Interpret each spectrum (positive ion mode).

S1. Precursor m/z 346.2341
86.096 (999, C5H12N+), 199.181 (357, C11H23N2O+), 227.175 (112, C12H23N2O2+), 215.139 (61, C10H19N2O3+), 233.148 (54), 328.224 (29), 72.081 (27), 133.826 (21), 132.066 (20)
Call: Ion C16H32N3O5+, likely [M+H]+ of C16H31N3O5; structure open. Class: Polypeptides. Retention time: 87 s.

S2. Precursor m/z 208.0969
208.097 (999, C11H14NO3+ (precursor)), 105.034 (269, C7H5O+), 104.050 (185, C7H6N+), 57.034 (150, C3H5O+), 149.060 (98, C9H9O2+), 160.076 (67, C10H10NO+), 190.086 (48, C11H12NO2+), 171.006 (42), 168.990 (41), 134.060 (29, C8H8NO+), 144.081 (16, C10H10N+), 145.967 (15), 116.869 (15), 83.895 (14)
Call: Composition C11H14NO3+; not identified further. Class: Benzene and substituted derivatives. Retention time: 68 s.
Chance of each structure: [4-(hydroxymethyl)-2-phenyl-5H-1,3-oxazol-4-yl]methanol, OCC1(CO)COC(c2ccccc2)=N1 as [M+H]+, p=38% | [5-(hydroxymethyl)-2-phenyl-4H-1,3-oxazol-5-yl]methanol, OCC1(CO)CN=C(c2ccccc2)O1 as [M+H]+, p=5% | N-[1,3-dihydroxy-2-(hydroxymethyl)propan-2-yl]benzamide, O=C(NC(CO)(CO)CO)c1ccccc1 as [M+H-H2O]+, p=3% | other, p=54%

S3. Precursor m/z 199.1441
199.144 (999, C10H19N2O2+ (precursor)), 86.096 (972, C5H12N+), 181.133 (228, C10H17N2O+), 99.055 (87, C4H7N2O+), 69.070 (78, C5H9+), 72.081 (78, C4H10N+), 163.123 (70, C10H15N2+), 58.066 (56, C3H8N+), 71.061 (40, C3H7N2+), 153.139 (40, C9H17N2+), 154.123 (34), 74.097 (33), 154.086 (33), 100.896 (32), 137.870 (31)
Call: Composition C10H19N2O2+; not identified further. Retention time: 80 s.

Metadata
Source given for the study: environmental samples
Instrument: Q Exactive
Study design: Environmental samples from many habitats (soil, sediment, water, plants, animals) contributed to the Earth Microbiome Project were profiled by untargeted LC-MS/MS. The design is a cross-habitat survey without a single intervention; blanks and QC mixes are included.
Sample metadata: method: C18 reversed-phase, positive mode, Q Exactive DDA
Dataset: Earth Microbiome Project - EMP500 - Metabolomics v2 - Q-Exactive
